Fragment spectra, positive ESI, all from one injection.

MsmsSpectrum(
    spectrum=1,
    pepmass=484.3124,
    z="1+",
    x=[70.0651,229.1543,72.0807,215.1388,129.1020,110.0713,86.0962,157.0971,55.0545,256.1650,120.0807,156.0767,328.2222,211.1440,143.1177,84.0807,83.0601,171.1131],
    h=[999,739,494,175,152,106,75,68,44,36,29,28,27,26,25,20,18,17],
    annotation=["C4H8N+","C11H21N2O3+","C4H10N+","C10H19N2O3+","C6H13N2O+","C5H8N3+","C5H12N+","C7H13N2O2+","C4H7+","","","","","","","","",""]
)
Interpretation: The ion is C23H42N5O6+. Likely class: Polypeptides. Confidence 0.99. Eluted at 4.3 min.

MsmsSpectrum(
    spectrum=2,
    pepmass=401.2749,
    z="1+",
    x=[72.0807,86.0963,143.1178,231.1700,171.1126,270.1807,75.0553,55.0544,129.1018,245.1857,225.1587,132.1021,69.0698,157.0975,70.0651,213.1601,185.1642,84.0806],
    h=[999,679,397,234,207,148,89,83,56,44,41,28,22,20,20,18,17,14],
    annotation=["C4H10N+","C5H12N+","C7H15N2O+","C11H23N2O3+ (loss of C8H14N2O2)","C8H15N2O2+","C13H24N3O3+ (loss of C6H13NO2)","C2H7N2O+","C4H7+","C6H13N2O+","C12H25N2O3+ (loss of C7H12N2O2)","C12H21N2O2+ (loss of C7H16N2O3)","","","","","","",""]
)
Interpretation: C19H37N4O5+; most likely C19H36N4O5 as [M+H]+. No structure assigned. Confidence 0.98. Eluted at 4.3 min.
Ranked candidates for C19H36N4O5 [M+H]+: CC(C)CC(NC(=O)C(NC(=O)C(C)NC(=O)C(N)C(C)C)C(C)C)C(=O)O (in silico) 14%; CCC(C)C(NC(=O)C(NC(=O)C(C)NC(=O)C(N)C(C)C)C(C)C)C(=O)O 11%; something else 75%

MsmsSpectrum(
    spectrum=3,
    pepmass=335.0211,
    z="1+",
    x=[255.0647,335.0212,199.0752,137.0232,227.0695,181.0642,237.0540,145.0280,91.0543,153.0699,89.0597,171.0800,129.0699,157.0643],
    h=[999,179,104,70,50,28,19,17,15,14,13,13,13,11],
    annotation=["C15H11O4+ (loss of SO3)","precursor","C13H11O2+ (loss of C2O5S)","C7H5O3+ (loss of C8H6O4S)","C14H11O3+ (loss of CO4S)","","","","","","","","",""]
)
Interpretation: The ion is C15H11O7S+. Likely class: Isoflavonoids. Confidence 0.99. Eluted at 4.4 min.

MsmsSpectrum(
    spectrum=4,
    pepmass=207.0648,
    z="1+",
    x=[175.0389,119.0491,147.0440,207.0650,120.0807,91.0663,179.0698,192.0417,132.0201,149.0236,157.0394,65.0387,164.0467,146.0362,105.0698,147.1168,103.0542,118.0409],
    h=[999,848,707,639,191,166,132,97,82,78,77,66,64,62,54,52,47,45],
    annotation=["C10H7O3+ (loss of CH4O)","C8H7O+ (loss of C3H4O3)","C9H7O2+ (loss of C2H4O2)","precursor","","","C10H11O3+ (loss of CO)","","","C8H5O3+ (loss of C3H6O)","","C5H5+ (loss of C6H6O4)","","","C8H9+ (loss of C3H2O4)","","C8H7+ (loss of C3H4O4)",""]
)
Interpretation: Formula only (level 4): ion C11H11O4+; adduct uncertain. Eluted at 4.5 min.

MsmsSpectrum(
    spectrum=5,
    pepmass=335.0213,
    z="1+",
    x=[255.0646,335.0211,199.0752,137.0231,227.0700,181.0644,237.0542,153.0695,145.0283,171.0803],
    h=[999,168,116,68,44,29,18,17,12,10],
    annotation=["C15H11O4+ (loss of SO3)","precursor","C13H11O2+ (loss of C2O5S)","C7H5O3+ (loss of C8H6O4S)","C14H11O3+ (loss of CO4S)","","","","",""]
)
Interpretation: The ion is C15H11O7S+. Likely class: Isoflavonoids. Confidence 0.99. Eluted at 4.6 min.

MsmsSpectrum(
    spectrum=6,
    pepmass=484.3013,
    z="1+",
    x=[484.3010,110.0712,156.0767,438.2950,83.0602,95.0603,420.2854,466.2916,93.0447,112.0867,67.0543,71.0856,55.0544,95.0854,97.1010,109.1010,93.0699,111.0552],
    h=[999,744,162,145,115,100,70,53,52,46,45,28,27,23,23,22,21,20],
    annotation=["precursor","C5H8N3+","C6H10N3O2+","C23H40N3O5+ (loss of CH2O2)","C4H7N2+","C5H7N2+","","C24H40N3O6+ (loss of H2O)","C5H5N2+","C5H10N3+","C5H7+","C5H11+","","C7H11+","","C8H13+","",""]
)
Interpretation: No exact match. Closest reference: a known compound, CCCCCCCCCCCC(=O)NC(Cc1c[nH]cn1)C(=O)O ([M+H]+ 338.2438), shifted by +146.0579 (+C6H10O4). Ion C24H42N3O7+, neutral C24H41N3O7. Treat the relationship as a lead only. Eluted at 4.6 min.

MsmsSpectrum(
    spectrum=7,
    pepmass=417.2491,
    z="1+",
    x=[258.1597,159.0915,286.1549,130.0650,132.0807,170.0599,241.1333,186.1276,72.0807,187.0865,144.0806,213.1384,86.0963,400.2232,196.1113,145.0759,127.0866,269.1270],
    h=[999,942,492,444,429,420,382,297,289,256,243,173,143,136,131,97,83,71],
    annotation=["C15H20N3O+ (loss of C7H13NO3)","C10H11N2+","C16H20N3O2+ (loss of C6H13NO2)","C9H8N+","C9H10N+","C11H8NO+","C15H17N2O+ (loss of C7H16N2O3)","C13H16N+","C4H10N+","C11H11N2O+","C10H10N+","C14H17N2+","C5H12N+","C22H30N3O4+ (loss of NH3)","C14H14N+","C9H9N2+","C6H11N2O+",""]
)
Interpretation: The ion is C22H33N4O4+. Confidence 0.99. Eluted at 4.6 min.

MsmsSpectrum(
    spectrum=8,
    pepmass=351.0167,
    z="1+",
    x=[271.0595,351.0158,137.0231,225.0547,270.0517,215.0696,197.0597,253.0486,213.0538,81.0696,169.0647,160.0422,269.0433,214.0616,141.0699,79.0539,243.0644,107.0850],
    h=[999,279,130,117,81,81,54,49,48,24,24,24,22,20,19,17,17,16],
    annotation=["C15H11O5+ (loss of SO3)","precursor","C7H5O3+","C14H9O3+ (loss of CH2O5S)","","C13H11O3+ (loss of C2O5S)","C13H9O2+ (loss of C2H2O6S)","C15H9O4+ (loss of H2O4S)","C13H9O3+ (loss of C2H2O5S)","","","","","","","","",""]
)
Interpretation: C15H11O8S+; most likely C15H10O8S as [M+H]+. No structure assigned. Confidence 0.98. Eluted at 4.6 min.

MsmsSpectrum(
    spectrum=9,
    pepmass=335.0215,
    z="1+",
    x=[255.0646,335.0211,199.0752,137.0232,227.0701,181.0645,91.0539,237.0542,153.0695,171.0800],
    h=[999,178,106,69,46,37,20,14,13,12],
    annotation=["C15H11O4+ (loss of SO3)","precursor","C13H11O2+ (loss of C2O5S)","C7H5O3+ (loss of C8H6O4S)","C14H11O3+ (loss of CO4S)","","","","",""]
)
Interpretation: The ion is C15H11O7S+. Confidence 0.99. Eluted at 4.6 min.

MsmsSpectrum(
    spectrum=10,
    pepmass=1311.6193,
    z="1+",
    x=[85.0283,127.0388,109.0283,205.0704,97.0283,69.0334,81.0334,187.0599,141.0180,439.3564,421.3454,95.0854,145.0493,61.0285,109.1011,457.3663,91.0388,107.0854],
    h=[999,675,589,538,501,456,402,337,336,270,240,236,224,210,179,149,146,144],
    annotation=["C4H5O2+","C6H7O3+","C6H5O2+","C8H13O6+","C5H5O2+","C4H5O+","C5H5O+","C8H11O5+","C6H5O4+","C30H47O2+","C30H45O+","C7H11+","C6H9O4+","C2H5O2+","C8H13+","C30H49O3+","C3H7O3+","C8H11+"]
)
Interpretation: The ion is C61H99O30+. Confidence 0.92. Eluted at 4.6 min.

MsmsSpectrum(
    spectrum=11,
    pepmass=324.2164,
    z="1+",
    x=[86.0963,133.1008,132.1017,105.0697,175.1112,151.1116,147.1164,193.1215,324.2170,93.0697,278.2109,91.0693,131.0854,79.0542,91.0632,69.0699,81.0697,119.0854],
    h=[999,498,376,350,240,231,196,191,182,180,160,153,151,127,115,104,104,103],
    annotation=["C5H12N+","C10H13+ (loss of C8H17NO4)","C6H14NO2+ (loss of C12H16O2)","C8H9+","C12H15O+ (loss of C6H15NO3)","C10H15O+ (loss of C8H15NO3)","C11H15+ (loss of C7H15NO4)","C12H17O2+ (loss of C6H13NO2)","precursor","C7H9+","C17H28NO2+ (loss of CH2O2)","","C10H11+ (loss of C8H19NO4)","C6H7+","","C5H9+","C6H9+","C9H11+"]
)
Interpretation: [M+H]+ of C18H29NO4: JA-L-Ile, CCC=CCC1C(=O)CCC1CC(=O)NC(C(=O)O)C(C)CC, or an isomer much like it. Likely class: Carboxylic acids and derivatives. Confidence 0.91. Eluted at 4.7 min.
Ranked candidates for C18H29NO4 [M+H]+: JA-L-Ile, CCC=CCC1C(=O)CCC1CC(=O)NC(C(=O)O)C(C)CC 91%; CCC=CCC1C(=O)CCC1CC(=O)NC(CC(C)C)C(=O)O 3%; something else 6%

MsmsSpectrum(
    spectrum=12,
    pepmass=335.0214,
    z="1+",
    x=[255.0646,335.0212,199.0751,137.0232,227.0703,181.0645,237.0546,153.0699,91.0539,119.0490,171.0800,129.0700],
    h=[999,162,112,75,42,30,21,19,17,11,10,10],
    annotation=["C15H11O4+ (loss of SO3)","precursor","C13H11O2+ (loss of C2O5S)","C7H5O3+ (loss of C8H6O4S)","C14H11O3+ (loss of CO4S)","","","","","","",""]
)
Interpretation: The ion is C15H11O7S+. Confidence 0.99. Eluted at 4.7 min.

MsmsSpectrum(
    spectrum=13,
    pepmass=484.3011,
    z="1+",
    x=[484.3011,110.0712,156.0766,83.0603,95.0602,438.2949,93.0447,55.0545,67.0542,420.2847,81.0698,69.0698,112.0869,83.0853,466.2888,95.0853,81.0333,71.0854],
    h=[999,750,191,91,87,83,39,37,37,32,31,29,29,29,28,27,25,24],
    annotation=["precursor","C5H8N3+","C6H10N3O2+","C4H7N2+","C5H7N2+","C23H40N3O5+ (loss of CH2O2)","C5H5N2+","","C5H7+","","C6H9+","","C5H10N3+","","","C7H11+","","C5H11+"]
)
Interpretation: Level 3: related to the [M+H]+ ion of a known compound, CCCCCCCCCCCC(=O)NC(Cc1c[nH]cn1)C(=O)O, with +C6H10O4 (+146.0579 Da). Ion C24H42N3O7+, neutral C24H41N3O7. Treat the relationship as a lead only. Eluted at 4.7 min.

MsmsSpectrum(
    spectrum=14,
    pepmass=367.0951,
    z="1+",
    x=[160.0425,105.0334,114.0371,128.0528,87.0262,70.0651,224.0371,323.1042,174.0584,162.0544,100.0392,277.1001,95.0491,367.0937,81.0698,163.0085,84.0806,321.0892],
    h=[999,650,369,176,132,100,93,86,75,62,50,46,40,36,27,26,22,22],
    annotation=["C6H10NO2S+","C7H5O+","C5H8NS+","C6H10NS+","C4H7S+","C4H8N+","C10H10NO3S+ (loss of C6H9NO3)","","C7H12NO2S+ (loss of C9H7NO4)","C9H8NO2+","C4H6NO2+","C14H17N2O2S+ (loss of C2H2O4)","","precursor","","","",""]
)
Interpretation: C16H19N2O6S+; most likely C16H18N2O6S as [M+H]+. No structure assigned. Confidence 0.99. Eluted at 4.7 min.
Ranked candidates for C16H18N2O6S [M+H]+: CC1(C)SC(C(NC(=O)C(=O)c2ccccc2)C(=O)O)NC1C(=O)O (in silico) 15%; CC1(C)SC(C(=O)C(NC(=O)c2ccccc2)C(=O)O)NC1C(=O)O (in silico) 5%; something else 80%

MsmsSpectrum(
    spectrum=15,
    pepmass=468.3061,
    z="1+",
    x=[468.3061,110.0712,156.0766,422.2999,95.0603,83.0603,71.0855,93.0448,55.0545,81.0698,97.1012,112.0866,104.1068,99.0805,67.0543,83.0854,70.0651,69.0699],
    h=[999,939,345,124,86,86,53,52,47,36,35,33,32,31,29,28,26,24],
    annotation=["precursor","C5H8N3+","C6H10N3O2+","C23H40N3O4+ (loss of CH2O2)","C5H7N2+","C4H7N2+","C5H11+","C5H5N2+","C4H7+","","","","","","","","",""]
)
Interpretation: C24H42N3O6+; most likely C24H41N3O6 as [M+H]+. No structure assigned. Confidence 0.92. Eluted at 4.7 min.

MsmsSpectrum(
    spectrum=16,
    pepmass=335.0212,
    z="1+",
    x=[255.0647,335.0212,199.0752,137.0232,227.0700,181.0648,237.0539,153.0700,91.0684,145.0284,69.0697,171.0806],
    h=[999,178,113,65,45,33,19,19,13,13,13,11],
    annotation=["C15H11O4+ (loss of SO3)","precursor","C13H11O2+ (loss of C2O5S)","C7H5O3+ (loss of C8H6O4S)","C14H11O3+ (loss of CO4S)","","","","","","",""]
)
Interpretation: The ion is C15H11O7S+. Confidence 0.99. Eluted at 4.7 min.

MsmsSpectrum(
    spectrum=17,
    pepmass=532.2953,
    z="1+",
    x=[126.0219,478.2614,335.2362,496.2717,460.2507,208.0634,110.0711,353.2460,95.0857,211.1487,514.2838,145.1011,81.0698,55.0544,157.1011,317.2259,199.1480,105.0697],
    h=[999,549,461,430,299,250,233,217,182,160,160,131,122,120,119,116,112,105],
    annotation=["C2H8NO3S+","C26H40NO5S+ (loss of 3 H2O)","C24H31O+ (loss of C2H15NO7S)","C26H42NO6S+ (loss of 2 H2O)","C26H38NO4S+ (loss of H8O4)","C7H14NO4S+","","C24H33O2+ (loss of C2H13NO6S)","C7H11+","C16H19+","C26H44NO7S+ (loss of H2O)","C11H13+","C6H9+","C4H7+","C12H13+","C24H29+","C15H19+","C8H9+"]
)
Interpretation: C26H46NO8S+; most likely C26H45NO8S as [M+H]+. No structure assigned. Likely class: Steroids and steroid derivatives. Confidence 0.97. Eluted at 4.7 min.
Ranked candidates for C26H45NO8S [M+H]+: CC(CCC(=O)NCCS(=O)(=O)O)C1CCC2C3C(O)CC4C(O)C(O)CCC4(C)C3CC(O)C12C 9%; CC(CCC(=O)NCCS(=O)(=O)O)C1CCC2(O)C3C(O)CC4CC(O)CC(O)C4(C)C3CCC12C 5%; CC(CC(O)C(=O)NCCS(=O)(=O)O)C1CC(O)C2C3C(O)CC4CC(O)CCC4(C)C3CCC12C 5%; CC(CCC(=O)NCCS(=O)(=O)O)C1CCC2C3C(O)C(O)C4CC(O)CCC4(C)C3CC(O)C12C (in silico) 3%; something else 78%

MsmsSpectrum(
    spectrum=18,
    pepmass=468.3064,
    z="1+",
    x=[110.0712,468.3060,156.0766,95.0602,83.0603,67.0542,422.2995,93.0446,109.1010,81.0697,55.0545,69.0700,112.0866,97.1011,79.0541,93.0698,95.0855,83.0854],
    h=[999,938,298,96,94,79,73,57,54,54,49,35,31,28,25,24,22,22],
    annotation=["C5H8N3+","precursor","C6H10N3O2+","C5H7N2+","C4H7N2+","C5H7+","C23H40N3O4+ (loss of CH2O2)","C5H5N2+","C8H13+","C6H9+","C4H7+","","","","","","",""]
)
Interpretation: C24H42N3O6+; most likely C24H41N3O6 as [M+H]+. No structure assigned. Confidence 0.94. Eluted at 4.8 min.

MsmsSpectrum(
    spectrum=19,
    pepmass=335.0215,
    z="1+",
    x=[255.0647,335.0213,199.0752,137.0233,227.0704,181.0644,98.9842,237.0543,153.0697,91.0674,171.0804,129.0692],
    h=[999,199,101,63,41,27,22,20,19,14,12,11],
    annotation=["C15H11O4+ (loss of SO3)","precursor","C13H11O2+ (loss of C2O5S)","C7H5O3+ (loss of C8H6O4S)","C14H11O3+ (loss of CO4S)","","","","","","",""]
)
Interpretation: C15H11O7S+; most likely C15H10O7S as [M+H]+. No structure assigned. Confidence 0.99. Eluted at 4.8 min.
Ranked candidates for C15H10O7S [M+H]+: [3-(4-hydroxyphenyl)-4-oxochromen-7-yl] hydrogen sulfate, O=c1c(-c2ccc(O)cc2)coc2cc(OS(=O)(=O)O)ccc12 19%; Daidzein 4'-sulfate, O=c1c(-c2ccc(OS(=O)(=O)O)cc2)coc2cc(O)ccc12 12%; something else 69%

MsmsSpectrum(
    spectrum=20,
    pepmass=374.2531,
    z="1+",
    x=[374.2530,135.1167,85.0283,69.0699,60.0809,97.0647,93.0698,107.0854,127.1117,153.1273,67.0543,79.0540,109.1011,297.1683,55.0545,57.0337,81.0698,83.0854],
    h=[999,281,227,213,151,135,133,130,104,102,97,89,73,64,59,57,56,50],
    annotation=["precursor","C10H15+","C4H5O2+","C5H9+","C3H10N+","C6H9O+","C7H9+","C8H11+","C8H15O+","C10H17O+","C5H7+","C6H7+","C8H13+","C16H25O5+ (loss of C3H11NO)","C4H7+","C3H5O+","C6H9+","C6H11+"]
)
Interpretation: Level 3: CAR 12:1;O2 | C19H35NO6 | [M+H]+. Eluted at 4.8 min.

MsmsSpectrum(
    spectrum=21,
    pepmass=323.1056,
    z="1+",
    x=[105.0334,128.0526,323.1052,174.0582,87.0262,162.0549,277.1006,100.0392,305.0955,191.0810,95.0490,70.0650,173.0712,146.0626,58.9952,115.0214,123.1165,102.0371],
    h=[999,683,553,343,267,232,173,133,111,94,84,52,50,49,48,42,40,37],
    annotation=["C7H5O+","C6H10NS+ (loss of C9H9NO4)","precursor","C7H12NO2S+ (loss of C8H7NO2)","C4H7S+","C9H8NO2+ (loss of C6H11NO2S)","C14H17N2O2S+ (loss of CH2O2)","C4H6NO2+","C15H17N2O3S+ (loss of H2O)","C10H11N2O2+ (loss of C5H8O2S)","C6H7O+","C4H8N+","C10H9N2O+ (loss of C5H10O3S)","C6H12NOS+ (loss of C9H7NO3)","C2H3S+","C5H7OS+","",""]
)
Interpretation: C15H19N2O4S+; most likely C15H18N2O4S as [M+H]+. No structure assigned. Confidence 0.97. Eluted at 4.8 min.
Ranked candidates for C15H18N2O4S [M+H]+: CC1(C)SC(CNC(=O)C(=O)c2ccccc2)NC1C(=O)O (in silico) 22%; something else 78%

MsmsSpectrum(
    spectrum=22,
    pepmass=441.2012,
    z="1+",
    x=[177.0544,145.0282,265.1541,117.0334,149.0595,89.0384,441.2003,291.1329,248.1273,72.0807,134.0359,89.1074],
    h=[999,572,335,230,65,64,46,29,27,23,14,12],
    annotation=["C10H9O3+","C9H5O2+","C14H21N2O3+ (loss of C10H8O3)","C8H5O+","C9H9O2+","","precursor","","C14H18NO3+ (loss of C10H11NO3)","","",""]
)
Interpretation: C24H28N2O6, [M+H]+: Diferuloyl putrescine or an isomer (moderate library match). c1(C=CC(=O)NCCCCNC(=O)C=Cc2ccc(O)c(OC)c2)ccc(O)c(OC)c1. Eluted at 4.8 min.

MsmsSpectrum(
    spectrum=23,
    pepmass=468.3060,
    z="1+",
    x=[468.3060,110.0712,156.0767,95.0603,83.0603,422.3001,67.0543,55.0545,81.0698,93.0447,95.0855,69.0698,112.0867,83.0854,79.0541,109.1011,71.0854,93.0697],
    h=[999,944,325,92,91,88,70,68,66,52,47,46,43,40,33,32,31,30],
    annotation=["precursor","C5H8N3+","C6H10N3O2+","C5H7N2+","C4H7N2+","C23H40N3O4+ (loss of CH2O2)","C5H7+","C4H7+","C6H9+","C5H5N2+","C7H11+","C5H9+","C5H10N3+","C6H11+","","","",""]
)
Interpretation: C24H42N3O6+; most likely C24H41N3O6 as [M+H]+. No structure assigned. Confidence 0.94. Eluted at 4.8 min.

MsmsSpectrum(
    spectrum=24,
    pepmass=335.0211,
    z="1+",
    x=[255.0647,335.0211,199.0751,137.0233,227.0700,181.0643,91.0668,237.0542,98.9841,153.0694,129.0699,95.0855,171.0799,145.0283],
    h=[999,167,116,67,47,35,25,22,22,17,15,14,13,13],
    annotation=["C15H11O4+ (loss of SO3)","precursor","C13H11O2+ (loss of C2O5S)","C7H5O3+ (loss of C8H6O4S)","C14H11O3+ (loss of CO4S)","","","","","","","","",""]
)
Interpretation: The ion is C15H11O7S+. Likely class: Isoflavonoids. Confidence 0.99. Eluted at 4.9 min.

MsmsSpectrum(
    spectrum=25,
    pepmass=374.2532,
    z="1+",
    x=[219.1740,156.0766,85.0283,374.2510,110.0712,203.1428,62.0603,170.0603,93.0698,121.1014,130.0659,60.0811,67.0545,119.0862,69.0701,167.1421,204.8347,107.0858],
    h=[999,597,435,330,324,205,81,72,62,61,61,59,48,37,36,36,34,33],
    annotation=["","","C4H5O2+","precursor","","C14H19O+ (loss of C5H17NO5)","C2H8NO+","C11H8NO+","C7H9+","C9H13+","C9H8N+","C3H10N+","C5H7+","","","","",""]
)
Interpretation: Lipid: CAR 12:1;O2 (C19H35NO6, [M+H]+). The places of the oxygens and of any double bond are not determined. Eluted at 4.9 min.

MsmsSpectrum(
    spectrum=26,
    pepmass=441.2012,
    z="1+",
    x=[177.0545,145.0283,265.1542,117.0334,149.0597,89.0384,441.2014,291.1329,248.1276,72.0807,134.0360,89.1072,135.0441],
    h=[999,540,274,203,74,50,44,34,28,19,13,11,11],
    annotation=["C10H9O3+","C9H5O2+","C14H21N2O3+ (loss of C10H8O3)","C8H5O+","C9H9O2+","","precursor","","C14H18NO3+ (loss of C10H11NO3)","","","",""]
)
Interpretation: Tentative: Diferuloyl putrescine (C24H28N2O6, [M+H]+), COc1cc(C=CC(=O)NCCCCNC(=O)C=Cc2ccc(O)c(OC)c2)ccc1O, or a close isomer. Eluted at 4.9 min.

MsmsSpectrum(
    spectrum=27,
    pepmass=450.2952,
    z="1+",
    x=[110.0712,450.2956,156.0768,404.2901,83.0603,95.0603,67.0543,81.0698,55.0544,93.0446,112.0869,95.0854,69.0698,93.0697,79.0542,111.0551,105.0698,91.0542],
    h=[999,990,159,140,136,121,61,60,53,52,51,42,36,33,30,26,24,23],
    annotation=["C5H8N3+","precursor","C6H10N3O2+","C23H38N3O3+ (loss of CH2O2)","C4H7N2+","C5H7N2+","C5H7+","C6H9+","C4H7+","C5H5N2+","C5H10N3+","C7H11+","","","","","",""]
)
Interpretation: C24H40N3O5+; most likely C24H39N3O5 as [M+H]+. No structure assigned. Confidence 0.79. Eluted at 4.9 min.

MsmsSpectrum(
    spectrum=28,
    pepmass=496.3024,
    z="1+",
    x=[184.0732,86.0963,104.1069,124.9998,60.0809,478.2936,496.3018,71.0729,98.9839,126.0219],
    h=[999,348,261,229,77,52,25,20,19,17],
    annotation=["C5H15NO4P+","C5H12N+","C5H14NO+","C2H6O4P+","C3H10N+","C23H45NO7P+ (loss of H2O)","precursor","","",""]
)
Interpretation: [M+H]+ of PC 15:0, C23H46NO8P. Confidence 0.95. Eluted at 4.9 min.

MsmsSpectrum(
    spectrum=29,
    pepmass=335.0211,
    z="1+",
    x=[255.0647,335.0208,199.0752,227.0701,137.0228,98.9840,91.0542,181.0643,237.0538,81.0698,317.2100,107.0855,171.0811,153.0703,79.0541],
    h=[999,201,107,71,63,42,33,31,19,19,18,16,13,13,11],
    annotation=["C15H11O4+ (loss of SO3)","precursor","C13H11O2+ (loss of C2O5S)","C14H11O3+ (loss of CO4S)","C7H5O3+ (loss of C8H6O4S)","","","","","","","","","",""]
)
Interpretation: The ion is C15H11O7S+. Confidence 0.99. Eluted at 4.9 min.

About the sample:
Organism: Mus musculus
Mass spectrometer: Q Exactive
Extract: 70% methanol
Material: cecum
Title: BAAT knockout mouse metabolome
Keywords: Mouse, bile acid, BAAT
MassIVE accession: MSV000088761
